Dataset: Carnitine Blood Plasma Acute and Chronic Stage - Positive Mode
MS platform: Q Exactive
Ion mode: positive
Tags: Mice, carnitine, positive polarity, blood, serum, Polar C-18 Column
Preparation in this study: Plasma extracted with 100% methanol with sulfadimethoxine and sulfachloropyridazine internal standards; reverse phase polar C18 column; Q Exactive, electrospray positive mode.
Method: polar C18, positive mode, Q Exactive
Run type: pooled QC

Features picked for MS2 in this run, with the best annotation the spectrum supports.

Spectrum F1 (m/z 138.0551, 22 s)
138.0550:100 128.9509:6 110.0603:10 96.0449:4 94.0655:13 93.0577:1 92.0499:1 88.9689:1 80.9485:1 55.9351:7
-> Ion formula C7H8NO2+; adduct and structure open. (p = 0.99).
Peak assignments: 138.0550: C7H8NO2+ precursor; 110.0603: C6H8NO+ (CO lost); 96.0449: C5H6NO+ (C2H2O lost); 94.0655: C6H8N+ (CO2 lost); 92.0499: C6H6N+ (CH2O2 lost)

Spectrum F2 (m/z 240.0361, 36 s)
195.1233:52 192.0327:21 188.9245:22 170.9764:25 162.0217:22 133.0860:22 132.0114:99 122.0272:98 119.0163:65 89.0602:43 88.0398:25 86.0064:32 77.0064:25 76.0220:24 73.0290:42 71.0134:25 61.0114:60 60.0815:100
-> C7H14NO4S2+; most likely C7H13NO4S2 as [M+H]+. No structure assigned. Class: Carboxylic acids and derivatives. (p = 0.94).
Peak assignments: 192.0327: C6H10NO4S+ (CH4S lost); 162.0217: C5H8NO3S+ (C2H6OS lost); 133.0860: C6H13O3+ (CHNOS2 lost); 132.0114: C4H6NO2S+ (C3H8O2S lost); 122.0272: C3H8NO2S+ (C4H6O2S lost); 119.0163: C4H7O2S+ (C3H7NO2S lost); 89.0602: C4H9O2+ (C3H5NO2S2 lost); 88.0398: C3H6NO2+ (C4H8O2S2 lost); 86.0064: C3H4NS+ (C4H10O4S lost); 77.0064: C2H5OS+ (C5H9NO3S lost); 76.0220: C2H6NS+ (C5H8O4S lost); 73.0290: C3H5O2+ (C4H9NO2S2 lost); 71.0134: C3H3O2+ (C4H11NO2S2 lost); 61.0114: C2H5S+ (C5H9NO4S lost); 60.0815: C3H10N+ (C4H4O4S2 lost)
Ranked candidates for C7H13NO4S2 [M+H]+: CSC(CC(=O)O)SCC(N)C(=O)O (in silico) 0.21; not listed 0.79

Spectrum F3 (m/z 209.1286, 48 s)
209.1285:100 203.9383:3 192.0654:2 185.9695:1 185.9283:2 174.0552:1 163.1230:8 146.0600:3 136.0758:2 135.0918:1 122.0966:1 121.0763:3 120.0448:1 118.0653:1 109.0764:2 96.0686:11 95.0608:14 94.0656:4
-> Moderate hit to Pilocarpine, CCC1C(=O)OCC1Cc1cncn1C; C11H16N2O2 as [M+H]+. The formula is firmer than the structure. Class: Alkaloids and derivatives.
Peak assignments: 209.1285: C11H17N2O2+ precursor; 163.1230: C10H15N2+ (CH2O2 lost); 135.0918: C8H11N2+ (C3H6O2 lost); 122.0966: C8H12N+ (C3H5NO2 lost); 121.0763: C7H9N2+ (C4H8O2 lost); 109.0764: C6H9N2+ (C5H8O2 lost); 95.0608: C5H7N2+ (C6H10O2 lost); 94.0656: C6H8N+ (C5H9NO2 lost)

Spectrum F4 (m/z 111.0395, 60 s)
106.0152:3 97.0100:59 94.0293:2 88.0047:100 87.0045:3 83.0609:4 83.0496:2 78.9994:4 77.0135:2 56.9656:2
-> No annotation.

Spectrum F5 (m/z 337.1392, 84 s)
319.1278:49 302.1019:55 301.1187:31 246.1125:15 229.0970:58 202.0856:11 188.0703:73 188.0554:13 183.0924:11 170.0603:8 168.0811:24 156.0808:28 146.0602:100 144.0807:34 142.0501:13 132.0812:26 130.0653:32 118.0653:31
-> C16H21N2O6+; most likely C16H20N2O6 as [M+H]+. No structure assigned. (p = 0.98).
Peak assignments: 302.1019: C16H16NO5+ (H2O + NH3 lost); 301.1187: C16H17N2O4+ (2 H2O lost); 246.1125: C14H16NO3+ (C2H5NO3 lost); 229.0970: C13H13N2O2+ (C3H8O4 lost); 188.0703: C11H10NO2+ (C5H11NO4 lost); 188.0554: C7H10NO5+ (C9H11NO lost); 183.0924: C12H11N2+ (C4H10O6 lost); 170.0603: C11H8NO+ (C5H13NO5 lost); 168.0811: C12H10N+ (C4H11NO6 lost); 156.0808: C11H10N+ (C5H11NO6 lost); 146.0602: C9H8NO+ (C7H13NO5 lost); 144.0807: C10H10N+ (C6H11NO6 lost); 142.0501: C6H8NO3+ (C10H13NO3 lost); 132.0812: C9H10N+; 130.0653: C9H8N+; 118.0653: C8H8N+
Ranked candidates for C16H20N2O6 [M+H]+: NC(Cc1cn(C2OCC(O)C(O)C2O)c2ccccc12)C(=O)O 0.08; NC(Cc1c(C2OCC(O)C(O)C2O)[nH]c2ccccc12)C(=O)O 0.08; NC(Cc1cn(C2OC(CO)C(O)C2O)c2ccccc12)C(=O)O (in silico) 0.05; O=C(O)C1Cc2c([nH]c3ccccc23)C(C(O)C(O)C(O)CO)N1 0.05; not listed 0.74

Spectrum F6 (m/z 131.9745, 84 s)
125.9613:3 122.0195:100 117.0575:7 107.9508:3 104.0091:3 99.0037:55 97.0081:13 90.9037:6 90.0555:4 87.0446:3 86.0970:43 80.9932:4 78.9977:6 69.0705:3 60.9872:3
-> No confident match or formula.

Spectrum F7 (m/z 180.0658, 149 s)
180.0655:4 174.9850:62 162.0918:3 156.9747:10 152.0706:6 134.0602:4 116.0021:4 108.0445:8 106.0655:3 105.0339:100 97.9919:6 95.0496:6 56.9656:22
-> Ion formula C9H10NO3+; adduct and structure open. Class: Benzene and substituted derivatives. (p = 1.00).
Peak assignments: 180.0655: C9H10NO3+ precursor; 152.0706: C8H10NO2+ (CO lost); 108.0445: C6H6NO+ (C3H4O2 lost); 105.0339: C7H5O+ (C2H5NO2 lost); 95.0496: C6H7O+ (C3H3NO2 lost)

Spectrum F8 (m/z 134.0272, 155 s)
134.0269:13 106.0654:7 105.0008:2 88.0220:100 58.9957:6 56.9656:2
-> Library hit: Thiazolidine-4-carboxylic acid; C4H7NO2S; [M+H]+; O=C(O)C1CSCN1. Class: Carboxylic acids and derivatives.
Peak assignments: 134.0269: C4H8NO2S+ precursor; 105.0008: C3H5O2S+ (CH3N lost); 88.0220: C3H6NS+ (CH2O2 lost); 58.9957: C2H3S+ (C2H5NO2 lost)

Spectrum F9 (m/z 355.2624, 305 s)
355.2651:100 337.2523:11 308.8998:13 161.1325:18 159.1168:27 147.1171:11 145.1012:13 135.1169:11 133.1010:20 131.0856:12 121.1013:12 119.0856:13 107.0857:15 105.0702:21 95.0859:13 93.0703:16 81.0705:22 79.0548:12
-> Ion formula C24H35O2+; adduct and structure open. Class: Steroids and steroid derivatives. (p = 1.00).
Peak assignments: 355.2651: C24H35O2+ precursor; 337.2523: C24H33O+ (H2O lost); 161.1325: C12H17+ (C12H18O2 lost); 159.1168: C12H15+ (C12H20O2 lost); 147.1171: C11H15+; 145.1012: C11H13+; 135.1169: C10H15+; 133.1010: C10H13+; 131.0856: C10H11+; 121.1013: C9H13+; 119.0856: C9H11+; 107.0857: C8H11+; 105.0702: C8H9+; 95.0859: C7H11+; 93.0703: C7H9+; 81.0705: C6H9+; 79.0548: C6H7+

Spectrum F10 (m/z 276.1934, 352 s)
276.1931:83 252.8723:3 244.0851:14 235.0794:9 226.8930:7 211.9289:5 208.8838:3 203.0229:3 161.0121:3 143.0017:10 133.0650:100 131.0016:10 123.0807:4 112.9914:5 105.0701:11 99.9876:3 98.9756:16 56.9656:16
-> Ion formula C15H27NNaO2+; adduct and structure open. This ion alone may not settle the call. (p = 0.97).
Peak assignments: 276.1931: C15H27NNaO2+ precursor; 133.0650: C9H9O+ (C6H18NNaO lost); 105.0701: C8H9+ (C7H18NNaO2 lost)

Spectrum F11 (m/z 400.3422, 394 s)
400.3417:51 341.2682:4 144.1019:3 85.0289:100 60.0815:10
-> Ion formula C23H46NO4+; adduct and structure open. Class: Fatty Acyls. (p = 1.00).
Peak assignments: 400.3417: C23H46NO4+ precursor; 341.2682: C20H37O4+ (C3H9N lost); 85.0289: C4H5O2+; 60.0815: C3H10N+

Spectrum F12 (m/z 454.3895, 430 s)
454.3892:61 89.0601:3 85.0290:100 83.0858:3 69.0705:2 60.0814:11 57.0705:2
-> Ion formula C27H52NO4+; adduct and structure open. Class: Fatty Acyls. (p = 1.00).
Peak assignments: 454.3892: C27H52NO4+ precursor; 85.0290: C4H5O2+; 60.0814: C3H10N+

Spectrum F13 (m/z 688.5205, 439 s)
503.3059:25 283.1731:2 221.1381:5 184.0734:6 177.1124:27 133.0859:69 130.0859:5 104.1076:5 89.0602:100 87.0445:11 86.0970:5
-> Best ion formula, uncertain: C34H74NO12+. Class: Organooxygen compounds. (p = 0.89).
Peak assignments: 503.3059: C22H47O12+ (C12H27N lost); 221.1381: C10H21O5+; 177.1124: C8H17O4+; 133.0859: C6H13O3+; 89.0602: C4H9O2+; 87.0445: C4H7O2+

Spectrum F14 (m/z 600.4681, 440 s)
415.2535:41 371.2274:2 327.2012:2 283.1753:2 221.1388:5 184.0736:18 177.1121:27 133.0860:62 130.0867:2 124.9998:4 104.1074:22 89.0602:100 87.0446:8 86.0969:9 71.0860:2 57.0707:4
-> Ion formula C30H66NO10+; adduct and structure open. Class: Organooxygen compounds. (p = 1.00).
Peak assignments: 415.2535: C18H39O10+ (C12H27N lost); 221.1388: C10H21O5+; 184.0736: C9H12O4+•; 177.1121: C8H17O4+; 133.0860: C6H13O3+; 89.0602: C4H9O2+; 87.0446: C4H7O2+

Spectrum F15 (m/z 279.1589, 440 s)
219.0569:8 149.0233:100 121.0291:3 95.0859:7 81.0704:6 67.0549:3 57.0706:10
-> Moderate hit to Dibutyl phthalate, O(CCCC)C(=O)c1ccccc1C(=O)OCCCC; C16H22O4 as [M+H]+. The formula is firmer than the structure. The spectrum does not separate it from O=C1CCC2(CC1)OOC1(O2)C2CC3CC(C2)CC1C3. Belongs to Benzene and substituted derivatives.
Peak assignments: 149.0233: C8H5O3+ (C8H18O lost); 121.0291: C7H5O2+ (C9H18O2 lost); 95.0859: C7H11+ (C9H12O4 lost); 81.0704: C6H9+ (C10H14O4 lost); 67.0549: C5H7+; 57.0706: C4H9+

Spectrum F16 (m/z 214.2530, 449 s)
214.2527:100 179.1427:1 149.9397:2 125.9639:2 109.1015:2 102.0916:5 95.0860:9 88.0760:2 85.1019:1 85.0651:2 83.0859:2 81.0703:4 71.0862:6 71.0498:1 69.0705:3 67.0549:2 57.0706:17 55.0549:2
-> Ion formula C14H32N+; adduct and structure open. (p = 1.00).
Peak assignments: 214.2527: C14H32N+ precursor; 85.1019: C6H13+ (C8H19N lost); 83.0859: C6H11+ (C8H21N lost); 71.0862: C5H11+ (C9H21N lost); 69.0705: C5H9+ (C9H23N lost); 57.0706: C4H9+ (C10H23N lost); 55.0549: C4H7+ (C10H25N lost)

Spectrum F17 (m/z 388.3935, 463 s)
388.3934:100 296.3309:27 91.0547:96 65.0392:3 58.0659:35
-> Ion formula C27H50N+; adduct and structure open. Class: Benzene and substituted derivatives. (p = 1.00).
Peak assignments: 388.3934: C27H50N+ precursor; 296.3309: C20H42N+ (C7H8 lost); 91.0547: C7H7+; 58.0659: C3H8N+

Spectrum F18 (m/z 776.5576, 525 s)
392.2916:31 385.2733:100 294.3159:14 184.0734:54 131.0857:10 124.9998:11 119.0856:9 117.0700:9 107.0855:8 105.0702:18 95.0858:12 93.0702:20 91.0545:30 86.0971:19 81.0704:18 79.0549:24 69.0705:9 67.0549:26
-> Ion formula C45H79NO7P+; adduct and structure open. Class: Glycerophospholipids. (p = 1.00).
Peak assignments: 392.2916: C20H43NO4P+; 294.3159: C20H40N+; 184.0734: C5H15NO4P+; 131.0857: C10H11+; 124.9998: C2H6O4P+; 119.0856: C9H11+; 117.0700: C9H9+; 107.0855: C8H11+; 105.0702: C8H9+; 95.0858: C7H11+; 93.0702: C7H9+; 91.0545: C7H7+; 86.0971: C5H12N+; 81.0704: C6H9+; 79.0549: C6H7+; 69.0705: C5H9+; 67.0549: C5H7+

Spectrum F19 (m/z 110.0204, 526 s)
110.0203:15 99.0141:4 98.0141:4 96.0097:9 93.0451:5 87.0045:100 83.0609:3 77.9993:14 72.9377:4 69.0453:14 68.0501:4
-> No annotation.

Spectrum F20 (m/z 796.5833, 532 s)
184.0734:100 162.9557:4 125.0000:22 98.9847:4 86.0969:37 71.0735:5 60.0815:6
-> Ion formula C45H83NO8P+; adduct and structure open. Class: Glycerophospholipids. (p = 0.94).
Peak assignments: 184.0734: C5H15NO4P+; 125.0000: C2H6O4P+; 98.9847: H4O4P+; 86.0969: C5H12N+; 60.0815: C3H10N+

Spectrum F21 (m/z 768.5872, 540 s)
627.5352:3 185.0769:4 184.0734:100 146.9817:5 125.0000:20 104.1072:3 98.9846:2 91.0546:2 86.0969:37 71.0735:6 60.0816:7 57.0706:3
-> Ion formula C44H83NO7P+; adduct and structure open. Class: Glycerophospholipids. (p = 0.96).
Peak assignments: 184.0734: C5H15NO4P+; 125.0000: C2H6O4P+; 86.0969: C5H12N+; 60.0816: C3H10N+

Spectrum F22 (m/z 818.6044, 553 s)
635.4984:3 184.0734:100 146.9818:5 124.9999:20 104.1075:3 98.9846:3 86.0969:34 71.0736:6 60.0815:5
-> C48H85NO7P+; most likely C48H84NO7P as [M+H]+. No structure assigned. Class: Glycerophospholipids. (p = 0.91).
Peak assignments: 184.0734: C5H15NO4P+; 124.9999: C2H6O4P+; 86.0969: C5H12N+; 60.0815: C3H10N+

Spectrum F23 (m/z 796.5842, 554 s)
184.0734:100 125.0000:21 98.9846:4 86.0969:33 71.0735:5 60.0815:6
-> Ion formula C45H83NO8P+; adduct and structure open. Class: Glycerophospholipids. (p = 0.94).
Peak assignments: 184.0734: C5H15NO4P+; 125.0000: C2H6O4P+; 86.0969: C5H12N+; 60.0815: C3H10N+

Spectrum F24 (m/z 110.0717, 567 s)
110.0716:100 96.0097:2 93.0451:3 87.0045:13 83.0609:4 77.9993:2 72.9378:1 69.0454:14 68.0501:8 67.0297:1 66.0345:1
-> Ion formula C5H8N3+; adduct and structure open. (p = 1.00).
Peak assignments: 110.0716: C5H8N3+ precursor; 93.0451: C5H5N2+ (NH3 lost); 83.0609: C4H7N2+ (HCN lost); 69.0454: C3H5N2+ (C2H3N lost); 68.0501: C4H6N+ (CH2N2 lost)

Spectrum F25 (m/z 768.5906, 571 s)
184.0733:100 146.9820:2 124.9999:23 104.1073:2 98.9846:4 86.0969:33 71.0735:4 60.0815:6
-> Ion formula C44H83NO7P+; adduct and structure open. Class: Glycerophospholipids. (p = 0.96).
Peak assignments: 184.0733: C5H15NO4P+; 124.9999: C2H6O4P+; 98.9846: H4O4P+; 86.0969: C5H12N+; 60.0815: C3H10N+

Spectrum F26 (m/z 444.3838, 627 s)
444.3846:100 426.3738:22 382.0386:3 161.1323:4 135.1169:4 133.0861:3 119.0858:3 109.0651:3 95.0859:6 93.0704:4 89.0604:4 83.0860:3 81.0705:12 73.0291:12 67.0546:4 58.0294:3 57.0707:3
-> Ion formula C29H50NO2+; adduct and structure open. (p = 0.99).
Peak assignments: 444.3846: C29H50NO2+ precursor; 426.3738: C29H48NO+ (H2O lost); 161.1323: C12H17+; 135.1169: C10H15+; 119.0858: C9H11+; 109.0651: C7H9O+; 95.0859: C7H11+; 93.0704: C7H9+; 83.0860: C6H11+; 81.0705: C6H9+; 73.0291: C3H5O2+; 67.0546: C5H7+; 58.0294: C2H4NO+; 57.0707: C4H9+

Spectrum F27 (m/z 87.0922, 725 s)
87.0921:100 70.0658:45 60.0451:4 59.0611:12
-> C4H11N2+; most likely C4H10N2 as [M+H]+. No structure assigned. (p = 0.96).
Peak assignments: 87.0921: C4H11N2+ precursor; 70.0658: C4H8N+ (NH3 lost); 59.0611: C2H7N2+ (C2H4 lost)
Ranked candidates for C4H10N2 [M+H]+: Piperazine, C1CNCCN1 0.40; pyrrolidin-3-amine, NC1CCNC1 0.04; not listed 0.56
